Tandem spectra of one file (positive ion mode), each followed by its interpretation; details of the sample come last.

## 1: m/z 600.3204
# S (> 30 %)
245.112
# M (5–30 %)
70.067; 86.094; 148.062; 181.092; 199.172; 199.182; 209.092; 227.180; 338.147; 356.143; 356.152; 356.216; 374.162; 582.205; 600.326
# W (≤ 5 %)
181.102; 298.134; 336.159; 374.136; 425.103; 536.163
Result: C27H46N5O10+; most likely C27H45N5O10 as [M+H]+. No structure assigned. (p = 0.95). Retention time: 5.2 min.
Assigned peaks: 600.326: C27H46N5O10+ precursor | 356.216: C12H30N5O7+ | 227.180: C17H23+ | 209.092: C10H13N2O3+ | 199.182: C11H23N2O+ | 148.062: C6H6N5+

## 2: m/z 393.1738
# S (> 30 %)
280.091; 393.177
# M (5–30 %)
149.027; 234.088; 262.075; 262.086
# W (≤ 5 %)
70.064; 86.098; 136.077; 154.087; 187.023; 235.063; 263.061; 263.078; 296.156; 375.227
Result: C16H26N4NaO6+; most likely C16H26N4O6 as [M+Na]+. No structure assigned. (p = 0.95). Retention time: 5.3 min.
Assigned peaks: 393.177: C16H26N4NaO6+ precursor | 280.091: C10H15N3NaO5+
Ranked candidates for C16H26N4O6 [M+Na]+: CCC(C)C(NC(=O)C(CCC(N)=O)NC(=O)C1CCC(=O)N1)C(=O)O (in silico), p=7% | CC(C)CC(NC(=O)C(CCC(N)=O)NC(=O)C1CCC(=O)N1)C(=O)O (in silico), p=3% | something else, p=90%

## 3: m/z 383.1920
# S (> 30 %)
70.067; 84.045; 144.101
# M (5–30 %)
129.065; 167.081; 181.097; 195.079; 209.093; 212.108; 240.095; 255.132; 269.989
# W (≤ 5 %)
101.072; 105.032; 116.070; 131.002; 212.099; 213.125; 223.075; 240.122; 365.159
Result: C17H27N4O6+; most likely C17H26N4O6 as [M+H]+. No structure assigned. (p = 0.96). Retention time: 5.3 min.
Assigned peaks: 255.132: C7H19N4O6+ | 223.075: C15H11O2+ | 213.125: C10H17N2O3+ | 212.108: C14H14NO+ | 209.093: C10H13N2O3+ | 195.079: C12H9N3+• | 181.097: C9H13N2O2+ | 167.081: C8H11N2O2+ | 144.101: C7H14NO2+ | 129.065: C5H9N2O2+ | 84.045: C4H6NO+
Ranked candidates for C17H26N4O6 [M+H]+: CCOC(=O)C1CCCN1C(=O)C(CCC(N)=O)NC(=O)C1CCC(=O)N1 (in silico), p=21% | something else, p=79%

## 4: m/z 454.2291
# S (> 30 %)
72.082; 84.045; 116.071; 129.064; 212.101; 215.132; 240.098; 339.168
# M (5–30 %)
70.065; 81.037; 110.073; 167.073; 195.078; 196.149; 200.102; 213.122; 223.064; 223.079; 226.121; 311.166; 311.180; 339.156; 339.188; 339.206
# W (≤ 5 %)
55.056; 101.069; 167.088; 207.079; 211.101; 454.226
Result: C20H32N5O7+; most likely C20H31N5O7 as [M+H]+. No structure assigned. (p = 0.95). Retention time: 5.2 min.
Assigned peaks: 454.226: C20H32N5O7+ precursor | 339.188: C12H27N4O7+ | 339.168: C15H23N4O5+ | 339.156: C16H23N2O6+ | 240.098: C10H14N3O4+ | 223.064: C14H9NO2+• | 215.132: C14H17NO+• | 213.122: C8H15N5O2+• | 200.102: C8H14N3O3+ | 195.078: C9H11N2O3+ | 116.071: C5H10NO2+ | 84.045: C4H6NO+ | 70.065: C4H8N+
Ranked candidates for C20H31N5O7 [M+H]+: CC(C)C(NC(=O)C(CCC(N)=O)NC(=O)C1CCC(=O)N1)C(=O)N1CCCC1C(=O)O (in silico), p=17% | something else, p=83%

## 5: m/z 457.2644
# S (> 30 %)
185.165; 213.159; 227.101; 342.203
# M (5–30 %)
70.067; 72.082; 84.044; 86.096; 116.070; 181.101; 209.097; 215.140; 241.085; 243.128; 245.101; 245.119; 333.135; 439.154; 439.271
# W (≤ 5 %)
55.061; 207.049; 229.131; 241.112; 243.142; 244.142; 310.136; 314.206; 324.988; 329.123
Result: C21H37N4O7+; most likely C21H36N4O7 as [M+H]+. No structure assigned. (p = 0.98). Retention time: 5.2 min.
Assigned peaks: 342.203: C16H28N3O5+ | 245.119: C15H17O3+ | 241.085: C15H13O3+ | 215.140: C10H19N2O3+ | 213.159: C11H21N2O2+ | 209.097: C15H13O+ | 185.165: C10H21N2O+ | 181.101: C14H13+ | 116.070: C5H10NO2+ | 86.096: C5H12N+
Ranked candidates for C21H36N4O7 [M+H]+: CC(C)CC(NC(=O)C(N)C(C)C)C(=O)NC(CCC(=O)O)C(=O)N1CCCC1C(=O)O (in silico), p=8% | CCC(C)C(NC(=O)C(N)C(C)C)C(=O)NC(CCC(=O)O)C(=O)N1CCCC1C(=O)O (in silico), p=5% | something else, p=87%

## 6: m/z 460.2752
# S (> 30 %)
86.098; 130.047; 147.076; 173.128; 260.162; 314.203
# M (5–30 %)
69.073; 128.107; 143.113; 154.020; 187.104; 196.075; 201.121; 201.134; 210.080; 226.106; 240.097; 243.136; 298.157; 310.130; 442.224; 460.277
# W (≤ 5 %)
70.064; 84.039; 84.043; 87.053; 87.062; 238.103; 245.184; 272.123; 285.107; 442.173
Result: C20H38N5O7+; most likely C20H37N5O7 as [M+H]+. No structure assigned. (p = 0.95). Retention time: 5.3 min.
Assigned peaks: 460.277: C20H38N5O7+ precursor | 314.203: C10H28N5O6+ | 201.134: C8H17N4O2+ | 128.107: C7H14NO+

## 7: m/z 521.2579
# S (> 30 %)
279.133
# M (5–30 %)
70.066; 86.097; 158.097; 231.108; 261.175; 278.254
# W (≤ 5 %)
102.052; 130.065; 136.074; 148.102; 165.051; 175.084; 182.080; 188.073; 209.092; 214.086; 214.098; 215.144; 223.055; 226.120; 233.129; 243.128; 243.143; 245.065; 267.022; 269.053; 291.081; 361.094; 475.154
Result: C25H37N4O8+; most likely C25H36N4O8 as [M+H]+. No structure assigned. (p = 0.95). Retention time: 5.4 min.
Assigned peaks: 361.094: C18H17O8+ | 279.133: C14H19N2O4+ | 269.053: C9H9N4O6+ | 231.108: C8H15N4O4+ | 158.097: C11H12N+ | 86.097: C5H12N+ | 70.066: C4H8N+

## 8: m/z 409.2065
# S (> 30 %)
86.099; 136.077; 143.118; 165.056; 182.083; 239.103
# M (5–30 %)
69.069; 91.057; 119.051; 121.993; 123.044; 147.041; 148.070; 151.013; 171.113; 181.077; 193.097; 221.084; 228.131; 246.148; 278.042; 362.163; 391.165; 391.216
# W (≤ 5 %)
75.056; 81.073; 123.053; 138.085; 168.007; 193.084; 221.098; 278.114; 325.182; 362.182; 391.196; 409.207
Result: C19H29N4O6+; most likely C19H28N4O6 as [M+H]+. No structure assigned. (p = 0.94). Retention time: 5.3 min.
Assigned peaks: 409.207: C19H29N4O6+ precursor | 391.196: C19H27N4O5+ (loss of H2O) | 239.103: C11H15N2O4+ | 193.097: C10H13N2O2+ | 182.083: C9H12NO3+ | 181.077: C12H9N2+ | 171.113: C8H15N2O2+ | 147.041: C4H7N2O4+ | 143.118: C7H15N2O+ | 136.077: C8H10NO+ | 123.044: C7H7O2+

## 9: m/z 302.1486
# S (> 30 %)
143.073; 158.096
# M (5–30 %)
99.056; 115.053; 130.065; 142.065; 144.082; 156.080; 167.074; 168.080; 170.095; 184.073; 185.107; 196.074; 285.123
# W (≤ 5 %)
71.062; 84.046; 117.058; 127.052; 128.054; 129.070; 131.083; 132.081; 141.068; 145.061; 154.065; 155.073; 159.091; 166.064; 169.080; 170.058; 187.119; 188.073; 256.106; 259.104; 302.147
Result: C16H20N3O3+; most likely C16H19N3O3 as [M+H]+. No structure assigned. (p = 0.96). Retention time: 5.4 min.
Assigned peaks: 302.147: C16H20N3O3+ precursor | 285.123: C16H17N2O3+ (loss of NH3) | 185.107: C12H13N2+ | 184.073: C7H10N3O3+ | 168.080: C12H10N+ | 167.074: C12H9N+• | 158.096: C11H12N+ | 156.080: C11H10N+ | 144.082: C10H10N+ | 143.073: C10H9N+• | 142.065: C10H8N+ | 130.065: C9H8N+ | 99.056: C4H7N2O+
Ranked candidates for C16H19N3O3 [M+H]+: CC(NC(=O)C1Cc2c([nH]c3ccccc23)C(C)N1)C(=O)O (in silico), p=19% | something else, p=81%

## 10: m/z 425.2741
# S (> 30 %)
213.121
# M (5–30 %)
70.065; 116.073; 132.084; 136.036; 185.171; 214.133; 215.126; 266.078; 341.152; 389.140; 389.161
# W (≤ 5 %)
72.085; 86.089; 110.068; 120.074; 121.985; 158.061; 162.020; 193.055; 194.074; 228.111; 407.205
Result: Composition C21H37N4O5+; not identified further. (p = 0.96). Retention time: 5.0 min.
Assigned peaks: 214.133: C13H16N3+ | 213.121: C5H17N4O5+ | 70.065: C4H8N+
Ranked candidates for C21H36N4O5 [M+H]+: CC(C)CC(N)C(=O)NC(C(=O)N1CCCC1C(=O)N1CCCC1C(=O)O)C(C)C, p=23% | CCC(C)C(NC(=O)C(N)C(C)C)C(=O)N1CCCC1C(=O)N1CCCC1C(=O)O (in silico), p=6% | CC(C)CC(NC(=O)C(N)C(C)C)C(=O)N1CCCC1C(=O)N1CCCC1C(=O)O (in silico), p=6% | CCC(C)C(N)C(=O)NC(C(=O)N1CCCC1C(=O)N1CCCC1C(=O)O)C(C)C (in silico), p=4% | something else, p=61%

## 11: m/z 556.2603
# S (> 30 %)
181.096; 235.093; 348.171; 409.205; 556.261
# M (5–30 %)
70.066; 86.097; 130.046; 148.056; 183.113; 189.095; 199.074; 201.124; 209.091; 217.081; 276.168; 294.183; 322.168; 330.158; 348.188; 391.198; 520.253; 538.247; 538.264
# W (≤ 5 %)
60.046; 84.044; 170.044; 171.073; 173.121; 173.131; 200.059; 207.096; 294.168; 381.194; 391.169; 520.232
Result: C24H38N5O10+; most likely C24H37N5O10 as [M+H]+. No structure assigned. Class: Polypeptides. (p = 0.96). Retention time: 5.2 min.
Assigned peaks: 556.261: C24H38N5O10+ precursor | 348.188: C13H26N5O6+ | 348.171: C21H22N3O2+ | 330.158: C16H20N5O3+ | 276.168: C10H22N5O4+ | 235.093: C8H15N2O6+ | 217.081: C8H13N2O5+ | 201.124: C9H17N2O3+ | 183.113: C9H15N2O2+ | 86.097: C5H12N+ | 70.066: C4H8N+

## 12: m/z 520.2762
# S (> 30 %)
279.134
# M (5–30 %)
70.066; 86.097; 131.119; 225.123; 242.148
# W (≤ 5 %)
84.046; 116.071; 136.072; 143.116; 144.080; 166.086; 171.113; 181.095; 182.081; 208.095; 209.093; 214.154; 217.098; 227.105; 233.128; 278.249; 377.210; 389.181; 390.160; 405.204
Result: C25H38N5O7+; most likely C25H37N5O7 as [M+H]+. No structure assigned. (p = 0.98). Retention time: 4.8 min.
Assigned peaks: 279.134: C14H19N2O4+ | 278.249: C18H32NO+ | 225.123: C11H17N2O3+ | 86.097: C5H12N+
Ranked candidates for C25H37N5O7 [M+H]+: CC(C)CC(N)C(=O)NC(CCC(N)=O)C(=O)N1CCCC1C(=O)NC(Cc1ccc(O)cc1)C(=O)O (in silico), p=6% | CCC(C)C(N)C(=O)NC(CCC(N)=O)C(=O)N1CCCC1C(=O)NC(Cc1ccc(O)cc1)C(=O)O (in silico), p=4% | something else, p=90%

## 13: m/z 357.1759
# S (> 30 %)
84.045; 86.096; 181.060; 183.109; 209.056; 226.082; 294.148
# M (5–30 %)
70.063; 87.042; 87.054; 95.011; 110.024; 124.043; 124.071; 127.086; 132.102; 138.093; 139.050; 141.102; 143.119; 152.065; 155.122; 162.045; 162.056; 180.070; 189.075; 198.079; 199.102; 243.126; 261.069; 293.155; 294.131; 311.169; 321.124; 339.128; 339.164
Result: C15H25N4O6+; most likely C15H24N4O6 as [M+H]+. No structure assigned. (p = 0.92). Retention time: 5.1 min.
Assigned peaks: 294.131: C13H18N4O4+• | 226.082: C9H12N3O4+ | 209.056: C9H9N2O4+ | 189.075: C8H13O5+ | 183.109: C4H15N4O4+ | 181.060: C8H9N2O3+ | 162.056: C9H8NO2+ | 143.119: C7H15N2O+ | 141.102: C7H13N2O+ | 139.050: C6H7N2O2+ | 132.102: C6H14NO2+ | 127.086: C6H11N2O+ | 110.024: C5H4NO2+ | 86.096: C5H12N+ | 84.045: C4H6NO+

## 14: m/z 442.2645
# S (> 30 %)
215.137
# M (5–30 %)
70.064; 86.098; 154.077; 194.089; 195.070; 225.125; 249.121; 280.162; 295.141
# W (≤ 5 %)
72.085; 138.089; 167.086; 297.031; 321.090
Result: C20H36N5O6+; most likely C20H35N5O6 as [M+H]+. No structure assigned. (p = 0.93). Retention time: 5.0 min.
Assigned peaks: 295.141: C13H19N4O4+ | 280.162: C9H22N5O5+ | 225.125: C11H17N2O3+ | 167.086: C13H11+ | 70.064: C4H8N+
Ranked candidates for C20H35N5O6 [M+H]+: CCC(C)C(N)C(=O)NC(CC(N)=O)C(=O)N1CCCC1C(=O)NC(C(=O)O)C(C)C (in silico), p=6% | CCC(C)C(NC(=O)CNC(=O)CN)C(=O)N1CCCC1C(=O)NC(C(=O)O)C(C)C (in silico), p=4% | something else, p=90%

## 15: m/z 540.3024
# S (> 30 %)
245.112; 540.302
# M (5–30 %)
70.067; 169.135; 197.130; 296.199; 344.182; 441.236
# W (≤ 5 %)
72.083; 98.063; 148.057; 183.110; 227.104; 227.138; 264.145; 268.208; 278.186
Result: C25H42N5O8+; most likely C25H41N5O8 as [M+H]+. No structure assigned. (p = 1.00). Retention time: 5.0 min.
Assigned peaks: 540.302: C25H42N5O8+ precursor | 441.236: C20H33N4O7+ (loss of C5H9NO) | 344.182: C15H26N3O6+ | 245.112: C8H15N5O4+• | 197.130: C10H17N2O2+ | 169.135: C9H17N2O+
Ranked candidates for C25H41N5O8 [M+H]+: CC(C)C(N)C(=O)N1CCCC1C(=O)NC(C(=O)N1CCCC1C(=O)NC(CCC(=O)O)C(=O)O)C(C)C (in silico), p=17% | something else, p=83%

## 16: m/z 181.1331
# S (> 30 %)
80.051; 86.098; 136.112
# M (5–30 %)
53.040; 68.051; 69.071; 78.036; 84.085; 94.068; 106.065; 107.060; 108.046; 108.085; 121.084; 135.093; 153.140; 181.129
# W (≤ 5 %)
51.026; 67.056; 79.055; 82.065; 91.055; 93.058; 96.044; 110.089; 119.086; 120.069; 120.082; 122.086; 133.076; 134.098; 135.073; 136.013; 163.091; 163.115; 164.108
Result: C10H17N2O+; most likely C10H16N2O as [M+H]+. No structure assigned. (p = 0.99). Retention time: 4.8 min.
Assigned peaks: 153.140: C9H17N2+ (loss of CO) | 136.112: C9H14N+ (loss of CH3NO) | 135.093: C8H11N2+ (loss of C2H6O) | 120.082: C8H10N+ (loss of C2H7NO) | 108.046: C6H6NO+ (loss of C4H11N) | 107.060: C6H7N2+ (loss of C4H10O) | 106.065: C7H8N+ (loss of C3H9NO) | 91.055: C7H7+ (loss of C3H10N2O) | 80.051: C5H6N+ | 69.071: C5H9+
Ranked candidates for C10H16N2O [M+H]+: NCCCCCn1cccc1C=O (in silico), p=16% | something else, p=84%

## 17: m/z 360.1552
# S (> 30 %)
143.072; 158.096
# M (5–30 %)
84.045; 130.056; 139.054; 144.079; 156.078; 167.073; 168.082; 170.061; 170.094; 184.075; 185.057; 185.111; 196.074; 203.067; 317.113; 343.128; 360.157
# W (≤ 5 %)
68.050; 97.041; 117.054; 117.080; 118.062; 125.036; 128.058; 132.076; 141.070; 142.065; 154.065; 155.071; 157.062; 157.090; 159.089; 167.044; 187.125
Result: C18H22N3O5+; most likely C18H21N3O5 as [M+H]+. No structure assigned. (p = 0.97). Retention time: 5.0 min.
Assigned peaks: 360.157: C18H22N3O5+ precursor | 343.128: C18H19N2O5+ (loss of NH3) | 317.113: C16H17N2O5+ (loss of C2H5N) | 203.067: C7H11N2O5+ | 185.057: C7H9N2O4+ | 184.075: C12H10NO+ | 170.061: C11H8NO+ | 168.082: C12H10N+ | 158.096: C11H12N+ | 157.062: C6H9N2O3+ | 156.078: C6H10N3O2+ | 143.072: C10H9N+• | 139.054: C11H7+ | 84.045: C4H6NO+
Ranked candidates for C18H21N3O5 [M+H]+: CC1NC(C(=O)NC(CCC(=O)O)C(=O)O)Cc2c1[nH]c1ccccc21 (in silico), p=10% | something else, p=90%

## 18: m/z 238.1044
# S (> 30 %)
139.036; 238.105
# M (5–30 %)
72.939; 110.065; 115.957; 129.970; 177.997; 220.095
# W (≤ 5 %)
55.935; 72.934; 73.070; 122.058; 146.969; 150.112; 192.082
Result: C10H17NNaO4+; most likely C10H17NO4 as [M+Na]+. No structure assigned. (p = 0.96). Retention time: 5.4 min.
Assigned peaks: 238.105: C10H17NNaO4+ precursor | 220.095: C10H15NNaO3+ (loss of H2O) | 139.036: C5H8NaO3+ (loss of C5H9NO)
Ranked candidates for C10H17NO4 [M+Na]+: 3-methyl-2-(4-oxopentanoylamino)butanoic acid, CC(=O)CCC(=O)NC(C(=O)O)C(C)C, p=51% | something else, p=49%

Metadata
Source given for the study: vinegar
MS platform: Agilent 5977B,  TripleTOF5600
Material: commercial vinegar
Dataset: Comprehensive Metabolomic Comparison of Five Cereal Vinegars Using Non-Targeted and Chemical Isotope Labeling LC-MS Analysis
